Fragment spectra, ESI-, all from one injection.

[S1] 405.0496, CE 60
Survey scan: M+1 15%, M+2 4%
{119.050, 1.000}(C8H7O-) {163.040, 0.292}(C9H7O3-) {241.003, 0.107}(C6H9O8S- loss of C9H8O3) {96.960, 0.103}(HO4S-).
Call: C15H17O11S-; most likely C15H18O11S as [M-H]-. No structure assigned. Estimated probability 0.99. Retention time: 3.4 min.
Structure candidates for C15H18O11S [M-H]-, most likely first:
- O=C(O)C=Cc1ccc(OC2OC(CO)C(O)C(O)C2OS(=O)(=O)O)cc1 (in silico): 0.06
- O=C(O)C=Cc1ccccc1OC1OC(CO)C(O)C(O)C1OS(=O)(=O)O (in silico): 0.06
- O=C(C=Cc1ccc(O)cc1)OC1OC(CO)C(O)C(O)C1OS(=O)(=O)O: 0.05
- none of these: 0.83

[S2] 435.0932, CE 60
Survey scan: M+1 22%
{289.072, 1.000}(C15H13O6- loss of C5H6O5) {109.030, 0.993}(C6H5O2-) {123.045, 0.822}(C7H7O2-) {315.052, 0.816}(C16H11O7- loss of C4H8O4) {149.024, 0.712}(C8H5O3-) {137.024, 0.592}(C7H5O3-) {83.014, 0.574}(C4H3O2-) {165.019, 0.536}(C8H5O4-) {163.004, 0.528} {97.030, 0.515}(C5H5O2-) {177.019, 0.510}(C9H5O4-) {121.030, 0.492}(C7H5O2-) {357.064, 0.430} {151.040, 0.384}(C8H7O3-).
Call: C20H19O11-; most likely C20H20O11 as [M-H]-. No structure assigned. Estimated probability 0.99. Retention time: 3.4 min.

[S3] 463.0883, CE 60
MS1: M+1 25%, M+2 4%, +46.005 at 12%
{149.025, 1.000}(C8H5O3-) {177.020, 0.852}(C9H5O4-) {165.020, 0.700}(C8H5O4-) {161.024, 0.344}(C9H5O3-) {176.012, 0.309} {163.004, 0.257} {75.009, 0.253}(C2H3O3-) {135.030, 0.203}(C4H7O5-) {137.024, 0.196}(C7H5O3-) {121.030, 0.191}(C7H5O2-) {133.030, 0.187}(C8H5O2-) {105.035, 0.185}(C7H5O-) {327.051, 0.183}(C17H11O7- loss of C4H8O5) {109.030, 0.172}(C6H5O2-).
Call: C21H19O12-; most likely C21H20O12 as [M-H]-. No structure assigned. Estimated probability 0.80. Retention time: 3.4 min.

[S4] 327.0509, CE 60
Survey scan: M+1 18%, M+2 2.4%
{149.024, 1.000}(C8H5O3- loss of C9H6O4) {177.020, 0.754}(C9H5O4- loss of C8H6O3) {165.019, 0.391}(C8H5O4- loss of C9H6O3) {176.012, 0.283} {163.004, 0.186} {121.030, 0.177}(C7H5O2-) {133.030, 0.176}(C8H5O2- loss of C9H6O5) {161.025, 0.175}(C9H5O3- loss of C8H6O4) {105.035, 0.167}(C7H5O-) {137.025, 0.161}(C7H5O3- loss of C10H6O4) {202.999, 0.161} {109.030, 0.135}(C6H5O2-) {95.014, 0.127}(C5H3O2-) {218.022, 0.106}(C11H6O5-•).
Call: The ion is C17H11O7-. Estimated probability 1.00. Retention time: 3.4 min.

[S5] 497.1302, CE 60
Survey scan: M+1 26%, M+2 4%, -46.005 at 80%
{331.083, 1.000}(C17H15O7- loss of C5H10O6) {123.045, 0.283}(C7H7O2-) {109.030, 0.270}(C6H5O2-) {83.014, 0.145}(C4H3O2-) {361.094, 0.129}(C18H17O8- loss of C4H8O5) {121.030, 0.126}(C7H5O2-) {151.041, 0.120}(C8H7O3-) {205.050, 0.107}(C11H9O4-) {149.025, 0.093}(C8H5O3-) {139.040, 0.080}(C7H7O3-) {313.071, 0.077} {97.030, 0.075}(C5H5O2-) {161.025, 0.070}(C9H5O3-) {179.035, 0.067}(C9H7O4-).
Call: The ion is C22H25O13-. Estimated probability 1.00. Retention time: 3.4 min.

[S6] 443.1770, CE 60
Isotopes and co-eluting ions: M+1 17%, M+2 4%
{265.129, 1.000}(C11H21O7- loss of C6H10O6) {71.014, 0.416}(C3H3O2-) {59.014, 0.410}(C2H3O2-) {85.030, 0.362}(C4H5O2-) {101.025, 0.348}(C4H5O3-) {161.045, 0.306}(C6H9O5-) {413.105, 0.294} {78.959, 0.259} {408.243, 0.256} {334.655, 0.254} {401.315, 0.231} {96.969, 0.188} {79.946, 0.182} {60.941, 0.176}.
Call: The ion is C17H31O13-. Estimated probability 0.91. Retention time: 3.5 min.

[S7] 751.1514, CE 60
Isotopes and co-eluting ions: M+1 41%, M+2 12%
{163.004, 1.000} {289.072, 0.667}(C15H13O6-) {125.024, 0.605}(C6H5O3-) {137.025, 0.532}(C7H5O3-) {161.025, 0.429}(C9H5O3-) {109.030, 0.366}(C6H5O2-) {283.025, 0.359} {421.093, 0.335}(C23H17O8-) {407.077, 0.323}(C22H15O8-) {123.045, 0.303}(C7H7O2-) {165.019, 0.296}(C8H5O4-) {269.046, 0.260}(C15H9O5-) {83.014, 0.253}(C4H3O2-) {75.009, 0.250}(C2H3O3-).
Call: The ion is C36H31O18-. Class: Flavonoids. Estimated probability 0.93. Retention time: 3.5 min.

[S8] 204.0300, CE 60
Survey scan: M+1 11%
{160.041, 1.000}(C9H6NO2- loss of CO2) {159.033, 0.903}(C9H5NO2-•) {131.038, 0.302}(C8H5NO-•) {118.030, 0.222}(C7H4NO- loss of C3H2O3) {204.031, 0.161}(C10H6NO4- precursor) {132.046, 0.156}(C8H6NO- loss of C2O3).
Call: C10H6NO4-; most likely C10H7NO4 as [M-H]-. No structure assigned. Estimated probability 0.95. Retention time: 3.5 min.

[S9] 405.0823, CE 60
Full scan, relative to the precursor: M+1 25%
{289.072, 1.000}(C15H13O6- loss of C4H4O4) {123.045, 0.614}(C7H7O2-) {83.014, 0.463}(C4H3O2-) {165.020, 0.458}(C8H5O4-) {121.029, 0.438}(C7H5O2-) {125.024, 0.405}(C6H5O3-) {109.030, 0.396}(C6H5O2-) {79.996, 0.289}.
Call: Ion formula probably C19H17O10-. Estimated probability 0.74. Retention time: 3.6 min.

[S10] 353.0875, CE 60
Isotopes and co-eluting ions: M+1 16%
{135.045, 1.000}(C8H7O2- from *C=Cc1ccc(O)c(O)c1) {191.056, 0.989}(C7H11O6- quinate) {179.035, 0.589}(C9H7O4- caffeate) {134.037, 0.339}(C8H6O2-•) {85.030, 0.284}(C4H5O2-) {93.035, 0.178}(C6H5O-) {107.050, 0.079}(C7H7O-) {87.009, 0.052}(C3H3O3-) {133.030, 0.045}(C8H5O2- from *C=Cc1ccc(O)c(O)c1) {111.045, 0.044}(C6H7O2-) {71.014, 0.044}(C3H3O2-) {161.024, 0.041}(C9H5O3- from *C(=O)C=Cc1ccc(O)c(O)c1).
Call: Chlorogenic Acid, C16H18O9, [M-H]-, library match (level 2). SMILES O=C(C=Cc1ccc(O)c(O)c1)OC1CC(O)(C(=O)O)CC(O)C1O Isomers are not excluded. Compound class: Organic oxygen compounds > Organooxygen compounds. Retention time: 3.6 min.

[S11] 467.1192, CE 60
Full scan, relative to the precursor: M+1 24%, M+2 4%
{125.024, 1.000}(C6H5O3-) {161.025, 0.279}(C9H5O3-) {57.035, 0.254}(C3H5O-) {305.067, 0.173}(C15H13O7- loss of C6H10O5) {111.009, 0.165}(C5H3O3-) {139.004, 0.114} {137.025, 0.106}(C7H5O3-) {153.020, 0.103}(C7H5O4-) {109.030, 0.097}(C6H5O2-) {164.011, 0.072} {59.014, 0.064}(C2H3O2-) {132.022, 0.044} {99.009, 0.044}(C4H3O3-) {133.029, 0.044}(C8H5O2-).
Call: C21H23O12-; most likely C21H24O12 as [M-H]-. No structure assigned. Estimated probability 0.99. Retention time: 3.6 min.
Structure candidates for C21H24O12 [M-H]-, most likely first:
- OCC1OC(Oc2c(O)cc(O)c3c2OC(c2ccc(O)c(O)c2)C(O)C3)C(O)C(O)C1O: 0.10
- OCC1OC(Oc2c(O)cc3c(c2O)CC(O)C(c2ccc(O)c(O)c2)O3)C(O)C(O)C1O: 0.05
- none of these: 0.85

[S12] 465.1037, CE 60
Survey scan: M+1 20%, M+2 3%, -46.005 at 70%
{123.045, 1.000}(C7H7O2-) {109.030, 0.854}(C6H5O2-) {329.067, 0.736}(C17H13O7- loss of C4H8O5) {125.024, 0.546}(C6H5O3-) {149.025, 0.539}(C8H5O3-) {177.020, 0.530}(C9H5O4-) {163.004, 0.504} {151.040, 0.470}(C8H7O3-) {361.093, 0.458}(C18H17O8- loss of C3H4O4) {137.024, 0.437}(C7H5O3-) {289.075, 0.405} {181.051, 0.387}(C9H9O4-) {205.014, 0.317} {97.029, 0.303}(C5H5O2-).
Call: The ion is C21H21O12-. Class: Flavonoids. Estimated probability 0.99. Retention time: 3.7 min.

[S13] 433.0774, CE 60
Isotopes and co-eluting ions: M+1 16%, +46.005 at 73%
{149.025, 1.000}(C8H5O3-) {177.019, 0.884}(C9H5O4-) {165.019, 0.679}(C8H5O4-) {161.025, 0.355}(C9H5O3-) {163.003, 0.313} {176.012, 0.287} {105.019, 0.232}(C3H5O4-) {109.030, 0.203}(C6H5O2-) {123.046, 0.180}(C7H7O2-) {327.052, 0.157}(C17H11O7- loss of C3H6O4) {137.025, 0.148}(C7H5O3-) {133.030, 0.146}(C8H5O2-) {105.035, 0.142}(C7H5O-) {309.039, 0.139}.
Call: C20H17O11-; most likely C20H18O11 as [M-H]-. No structure assigned. Estimated probability 0.94. Retention time: 3.7 min.

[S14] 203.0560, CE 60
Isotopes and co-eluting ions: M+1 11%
{185.046, 1.000}(C8H9O5- loss of H2O) {141.056, 0.811}(C7H9O3- loss of CH2O3) {113.025, 0.607}(C5H5O3- loss of C3H6O3) {115.076, 0.436}(C6H11O2- loss of C2O4) {97.066, 0.372}(C6H9O- loss of C2H2O5) {95.050, 0.335}(C6H7O- loss of C2H4O5) {125.024, 0.324}(C6H5O3- loss of C2H6O3) {203.056, 0.261}(C8H11O6- precursor) {71.014, 0.232}(C3H3O2- loss of C5H8O4) {59.014, 0.177}(C2H3O2- loss of C6H8O4) {116.051, 0.142} {99.926, 0.125} {69.035, 0.117}(C4H5O- loss of C4H6O5) {154.067, 0.084}.
Call: C8H11O6-; most likely C8H12O6 as [M-H]-. No structure assigned. Estimated probability 0.99. Retention time: 3.7 min.
Structure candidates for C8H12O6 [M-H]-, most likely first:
- pentane-1,3,5-tricarboxylic acid, O=C(O)CCC(CCC(=O)O)C(=O)O: 0.19
- none of these: 0.81

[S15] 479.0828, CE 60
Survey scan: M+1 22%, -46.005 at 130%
{149.024, 1.000}(C8H5O3-) {177.019, 0.952}(C9H5O4-) {165.019, 0.951}(C8H5O4-) {327.052, 0.931}(C17H11O7- loss of C4H8O6) {161.025, 0.525}(C9H5O3-) {163.004, 0.483} {176.011, 0.461} {137.025, 0.344}(C7H5O3-) {121.029, 0.323}(C7H5O2-) {105.019, 0.313}(C3H5O4-) {205.015, 0.277} {105.035, 0.246}(C7H5O-) {203.000, 0.243} {133.030, 0.219}(C8H5O2-).
Call: Ion formula probably C21H19O13-. Estimated probability 0.82. Retention time: 3.7 min.

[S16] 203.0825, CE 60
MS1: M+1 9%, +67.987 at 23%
{116.051, 1.000}(C8H6N- from *c1c[nH]c2ccccc12) {203.083, 0.328}(C11H11N2O2- precursor) {74.025, 0.316}(C2H4NO2- glycinate) {142.066, 0.267}(C10H8N- loss of CH3NO2) {159.093, 0.091}(C10H11N2- loss of CO2) {72.009, 0.076}(C2H2NO2- loss of C9H9N).
Call: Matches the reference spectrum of Tryptophan. Formula C11H12N2O2, ion [M-H]-, structure NC(Cc1c[nH]c2ccccc12)C(=O)O. Belongs to Indoles and derivatives. Retention time: 3.7 min.

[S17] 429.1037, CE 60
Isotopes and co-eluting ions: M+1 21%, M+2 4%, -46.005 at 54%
{112.988, 1.000}(C4HO4-) {99.009, 0.440}(C4H3O3-) {174.017, 0.239}(C6H6O6-•) {142.999, 0.204}(C5H3O5-) {71.014, 0.194}(C3H3O2-) {265.072, 0.168}(C13H13O6- loss of C5H8O6) {87.009, 0.121}(C3H3O3-) {163.040, 0.112}(C9H7O3-) {59.014, 0.112}(C2H3O2-) {135.045, 0.106}(C8H7O2-) {277.072, 0.097}(C14H13O6- loss of C4H8O6) {173.010, 0.094}(C6H5O6-) {191.035, 0.090}(C10H7O4-) {164.049, 0.082}.
Call: The ion is C18H21O12-. Estimated probability 0.96. Retention time: 3.7 min.

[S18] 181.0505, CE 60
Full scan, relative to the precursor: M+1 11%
{135.045, 1.000}(C8H7O2- loss of CH2O2) {163.040, 0.762}(C9H7O3- loss of H2O) {181.051, 0.594}(C9H9O4- precursor) {134.037, 0.515}(C8H6O2-•) {119.050, 0.500}(C8H7O- loss of CH2O3) {72.993, 0.410}(C2HO3- loss of C7H8O) {68.996, 0.190} {107.050, 0.136}(C7H7O- loss of C2H2O3) {112.986, 0.080} {93.035, 0.061}(C6H5O- loss of C3H4O3) {117.035, 0.053}(C8H5O- loss of CH2O2 + H2O) {71.014, 0.044}.
Call: Hydroxyphenyllactic acid, C9H10O4, [M-H]-, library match (level 2). SMILES c1(CC(O)C(=O)O)ccc(O)cc1 The isomer 4-Hydroxyphenyllactic acid (CC(O)(C(=O)O)c1ccc(O)cc1) fits about as well. Class: Phenylpropanoids and polyketides / Phenylpropanoic acids. Possibly an in-source product of S12. Retention time: 3.7 min.

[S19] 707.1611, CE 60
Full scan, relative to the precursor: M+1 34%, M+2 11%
{125.024, 1.000}(C6H5O3-) {109.029, 0.780}(C6H5O2-) {161.025, 0.659}(C9H5O3-) {255.051, 0.607}(C11H11O7-) {137.025, 0.600}(C7H5O3-) {289.072, 0.503}(C15H13O6-) {165.019, 0.435}(C8H5O4-) {123.046, 0.380}(C7H7O2-) {463.038, 0.350}(C16H15O16-) {177.019, 0.336}(C9H5O4-) {83.014, 0.332}(C4H3O2-) {195.030, 0.327}(C9H7O5-) {151.041, 0.305}(C8H7O3-) {133.029, 0.287}(C8H5O2-).
Call: The ion is C35H31O16-. Estimated probability 0.92. Retention time: 3.8 min.

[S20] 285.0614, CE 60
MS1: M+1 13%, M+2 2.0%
{108.022, 1.000}(C6H4O2-•) {152.012, 0.316}(C7H4O4-•) {285.062, 0.123}(C12H13O8- precursor) {153.019, 0.118}(C7H5O4- loss of C5H8O4) {109.030, 0.075}(C6H5O2- loss of C6H8O6).
Call: The ion is C12H13O8-. Class: Organooxygen compounds. Estimated probability 1.00. Retention time: 3.8 min.

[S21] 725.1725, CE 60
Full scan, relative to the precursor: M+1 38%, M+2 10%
{183.030, 1.000}(C8H7O5-) {125.025, 0.859}(C6H5O3-) {137.025, 0.685}(C7H5O3-) {289.072, 0.516}(C15H13O6-) {109.030, 0.351}(C6H5O2-) {165.019, 0.347}(C8H5O4-) {83.014, 0.310}(C4H3O2-) {123.045, 0.300}(C7H7O2-) {161.025, 0.271}(C9H5O3-) {121.030, 0.228}(C7H5O2-) {273.061, 0.200}(C11H13O8-) {347.077, 0.190}(C17H15O8-) {97.029, 0.185}(C5H5O2-) {57.034, 0.167}(C3H5O-).
Call: C35H33O17-; most likely C35H34O17 as [M-H]-. No structure assigned. Estimated probability 0.75. Retention time: 3.8 min.

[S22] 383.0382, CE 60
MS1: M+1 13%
{108.022, 1.000}(C6H4O2-•) {285.062, 0.469}(C12H13O8- loss of H3PO4) {152.012, 0.308}(C7H4O4-•) {153.019, 0.142}(C7H5O4-) {109.030, 0.077}(C6H5O2-) {78.959, 0.046}(O3P-) {87.009, 0.045}(C3H3O3-).
Call: Ion C12H16O12P-; neutral C12H17O12P, RDBE 5; structure open. Retention time: 3.8 min.

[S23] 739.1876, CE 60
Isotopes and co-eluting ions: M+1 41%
{167.035, 1.000}(C8H7O4-) {125.025, 0.735}(C6H5O3-) {289.071, 0.545}(C15H13O6-) {109.030, 0.422}(C6H5O2-) {123.045, 0.416}(C7H7O2-) {81.035, 0.409}(C5H5O-) {137.025, 0.392}(C7H5O3-) {197.046, 0.345}(C9H9O5-) {161.025, 0.305}(C9H5O3-) {449.087, 0.229} {177.019, 0.217}(C9H5O4-) {151.040, 0.200}(C8H7O3-) {99.045, 0.196}(C5H7O2-) {97.030, 0.195}(C5H5O2-).
Call: Ion formula probably C36H35O17-. Class: Flavonoids. Estimated probability 0.80. Retention time: 3.8 min.

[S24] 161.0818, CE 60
{161.082, 1.000}(C7H13O4- precursor) {99.045, 0.800}(C5H7O2- loss of C2H6O2) {71.050, 0.454}(C4H7O- loss of C3H6O3) {117.056, 0.450}(C5H9O3- loss of C2H4O) {85.030, 0.352}(C4H5O2- loss of C3H8O2) {59.014, 0.318}(C2H3O2- loss of C5H10O2) {71.014, 0.269}(C3H3O2- loss of C4H10O2) {73.030, 0.233}(C3H5O2- loss of C4H8O2) {115.040, 0.104}(C5H7O3- loss of C2H6O) {57.034, 0.098}(C3H5O- loss of C4H8O3) {131.035, 0.093}(C5H7O4- loss of C2H6) {113.024, 0.075}(C5H5O3- loss of C2H8O) {89.025, 0.056}(C3H5O3- loss of C4H8O) {133.030, 0.055}.
Call: The ion is C7H13O4-. Estimated probability 0.98. Retention time: 3.9 min.

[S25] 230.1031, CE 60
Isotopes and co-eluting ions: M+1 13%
{59.014, 1.000}(C2H3O2- loss of C8H13NO3) {188.093, 0.966}(C8H14NO4- loss of C2H2O) {58.030, 0.344}(C2H4NO- loss of C8H12O4) {142.088, 0.332}(C7H12NO2- loss of C3H4O3) {126.092, 0.285}(C7H12NO- loss of C3H4O4) {114.093, 0.280}(C6H12NO- loss of C4H4O4) {100.077, 0.168}(C5H10NO- loss of C5H6O4) {170.082, 0.066}(C8H12NO3- loss of C2H4O2) {68.050, 0.064}(C4H6N- loss of C6H10O5) {186.073, 0.053} {112.041, 0.045}(C5H6NO2- loss of C5H10O3) {167.830, 0.044} {95.121, 0.044}.
Call: C10H16NO5-; most likely C10H17NO5 as [M-H]-. No structure assigned. Class: Carboxylic acids and derivatives. Estimated probability 0.99. Retention time: 3.9 min.

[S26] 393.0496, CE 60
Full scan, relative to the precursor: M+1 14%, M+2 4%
{119.050, 1.000}(C8H7O-) {393.051, 0.320}(C14H17O11S- precursor) {199.007, 0.253}(C8H7O4S- loss of C6H10O7) {163.040, 0.200}(C9H7O3-) {135.045, 0.179}(C8H7O2-) {181.051, 0.120}(C9H9O4-) {215.002, 0.118}(C8H7O5S- loss of C6H10O6) {79.957, 0.117} {59.014, 0.113}(C2H3O2-) {75.009, 0.083}(C2H3O3-) {261.008, 0.068}(C9H9O7S- loss of C5H8O4) {93.035, 0.060}(C6H5O-) {313.094, 0.053}(C14H17O8- loss of SO3) {71.014, 0.048}(C3H3O2-).
Call: C14H17O11S-; most likely C14H18O11S as [M-H]-. No structure assigned. Estimated probability 0.97. Retention time: 3.9 min.

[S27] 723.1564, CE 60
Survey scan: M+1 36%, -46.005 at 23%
{125.024, 1.000}(C6H5O3-) {151.004, 0.587} {161.025, 0.488}(C9H5O3-) {137.025, 0.431}(C7H5O3-) {83.014, 0.367}(C4H3O2-) {289.072, 0.330}(C15H13O6-) {165.019, 0.318}(C8H5O4-) {183.030, 0.293}(C8H7O5-) {163.004, 0.266} {109.029, 0.254}(C6H5O2-) {123.045, 0.250}(C7H7O2-) {271.046, 0.245}(C11H11O8-) {57.034, 0.236}(C3H5O-) {145.015, 0.227}(C5H5O5-).
Call: Ion formula probably C35H31O17-. Estimated probability 0.78. Retention time: 3.9 min.

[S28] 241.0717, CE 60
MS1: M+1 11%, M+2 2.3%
{163.004, 1.000} {153.019, 0.564}(C7H5O4- loss of C4H8O2) {178.027, 0.546}(C9H6O4-•) {211.061, 0.449}(C10H11O5- loss of CH2O) {181.015, 0.431}(C8H5O5- loss of C3H8O) {193.051, 0.414}(C10H9O4- loss of CH4O2) {135.009, 0.334} {123.009, 0.276} {183.067, 0.190}(C9H11O4- loss of C2H2O2) {125.024, 0.115}(C6H5O3- loss of C5H8O3) {69.035, 0.113}(C4H5O- loss of C7H8O5) {95.014, 0.111}(C5H3O2- loss of C6H10O4) {226.048, 0.098} {196.038, 0.079}.
Call: C11H13O6-; most likely C11H14O6 as [M-H]-. No structure assigned. Estimated probability 0.98. Retention time: 3.9 min.
Structure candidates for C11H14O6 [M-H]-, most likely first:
- 2,3-dihydroxy-1-(4-hydroxy-3,5-dimethoxyphenyl)propan-1-one, COc1cc(C(=O)C(O)CO)cc(OC)c1O: 0.41
- none of these: 0.59

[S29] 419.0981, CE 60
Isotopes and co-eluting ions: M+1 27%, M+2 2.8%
{123.045, 1.000}(C7H7O2-) {109.030, 0.945}(C6H5O2-) {359.077, 0.663}(C18H15O8- loss of C2H4O2) {83.014, 0.627}(C4H3O2-) {149.025, 0.523}(C8H5O3-) {401.091, 0.500} {137.025, 0.491}(C7H5O3-) {289.072, 0.408}(C15H13O6- loss of C5H6O4) {205.051, 0.286}(C11H9O4-) {81.035, 0.280}(C5H5O-) {97.030, 0.268}(C5H5O2-) {125.025, 0.262}(C6H5O3-) {151.040, 0.257}(C8H7O3-) {85.030, 0.256}(C4H5O2-).
Call: The ion is C20H19O10-. Class: Flavonoids. Estimated probability 0.99. Retention time: 3.9 min.

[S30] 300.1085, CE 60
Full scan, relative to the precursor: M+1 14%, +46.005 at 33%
{138.056, 1.000}(C7H8NO2- loss of C6H10O5) {123.033, 0.288}(C6H5NO2-•).
Call: C13H18NO7-; most likely C13H19NO7 as [M-H]-. No structure assigned. Estimated probability 0.99. Retention time: 3.9 min.
Structure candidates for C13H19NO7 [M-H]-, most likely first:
- CCC1=C(C)C(=O)N(C2OC(CO)C(O)C(O)C2O)C1=O: 0.33
- none of these: 0.67

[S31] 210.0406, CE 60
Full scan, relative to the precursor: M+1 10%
{166.051, 1.000}(C8H8NO3- loss of CO2) {148.041, 0.889}(C8H6NO2- loss of CH2O3) {104.051, 0.794}(C7H6N- loss of C2H2O5) {120.046, 0.250}(C7H6NO- loss of C2H2O4) {103.043, 0.091} {92.051, 0.078}(C6H6N- loss of C3H2O5) {210.041, 0.053}(C9H8NO5- precursor) {77.040, 0.052}(C6H5- loss of C3H3NO5) {177.878, 0.041}.
Call: C9H8NO5-; most likely C9H9NO5 as [M-H]-. No structure assigned. Estimated probability 0.96. Retention time: 3.9 min.
Structure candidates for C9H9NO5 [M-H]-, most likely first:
- Betalamic acid, O=CC=C1C=C(C(=O)O)NC(C(=O)O)C1: 0.07
- O=C(O)C(=O)C=CC1=CNC(C(=O)O)C1: 0.06
- O=CC(C(=O)O)=C1C=CNC(C(=O)O)C1: 0.05
- none of these: 0.82

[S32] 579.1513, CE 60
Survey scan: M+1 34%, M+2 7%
{289.072, 1.000}(C15H13O6-) {109.030, 0.986}(C6H5O2-) {123.045, 0.701}(C7H7O2-) {245.082, 0.506}(C14H13O4-) {125.025, 0.402}(C6H5O3-) {137.025, 0.328}(C7H5O3-) {97.030, 0.278}(C5H5O2-) {151.040, 0.234}(C8H7O3-) {203.072, 0.216}(C12H11O3-) {83.014, 0.216}(C4H3O2-) {205.051, 0.174}(C11H9O4-) {95.050, 0.171}(C6H7O-) {57.035, 0.153}(C3H5O-) {122.037, 0.145}(C7H6O2-•).
Call: The ion is C30H27O12-. Estimated probability 1.00. Retention time: 4.0 min.

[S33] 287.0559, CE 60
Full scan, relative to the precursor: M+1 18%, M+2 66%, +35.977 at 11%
{137.024, 1.000}(C7H5O3- loss of C8H6O3) {125.025, 0.765}(C6H5O3- loss of C9H6O3) {109.030, 0.708}(C6H5O2- loss of C9H6O4) {175.040, 0.548}(C10H7O3- loss of C5H4O3) {151.040, 0.463}(C8H7O3- loss of C7H4O3) {83.014, 0.455}(C4H3O2-) {121.030, 0.362}(C7H5O2- loss of C8H6O4) {161.025, 0.352}(C9H5O3- loss of C6H6O3) {201.056, 0.343}(C12H9O3- loss of C3H2O3) {159.045, 0.338}(C10H7O2- loss of C5H4O4) {149.024, 0.315}(C8H5O3- loss of C7H6O3) {147.045, 0.307}(C9H7O2- loss of C6H4O4) {67.019, 0.256}(C4H3O-) {219.067, 0.255}.
Call: C15H11O6-; most likely C15H12O6 as [M-H]-. No structure assigned. Estimated probability 0.98. Retention time: 4.0 min.
Structure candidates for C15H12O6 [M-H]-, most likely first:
- 2-(3,4-dihydroxyphenyl)-2H-chromene-3,5,7-triol, OC1=Cc2c(O)cc(O)cc2OC1c1ccc(O)c(O)c1: 0.23
- 2-(3,4-dihydroxyphenyl)-4H-chromene-4,5,7-triol, Oc1cc(O)c2c(c1)OC(c1ccc(O)c(O)c1)=CC2O: 0.08
- Oc1ccc2c(c1)OC1c3c(O)cc(O)cc3OC2C1O: 0.03
- none of these: 0.66

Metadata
Organism or sample type: Quercus ilex
Instrument: Thermo Q Exactive Orbitrap
Method: negative mode
Material: leaf
Time: day 12
Treatment: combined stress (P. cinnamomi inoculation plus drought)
This injection: chromatography: Reversed phase; ACQUITY UPLC BEH C18 (100 x 2.1mm,1.7um)
Dataset: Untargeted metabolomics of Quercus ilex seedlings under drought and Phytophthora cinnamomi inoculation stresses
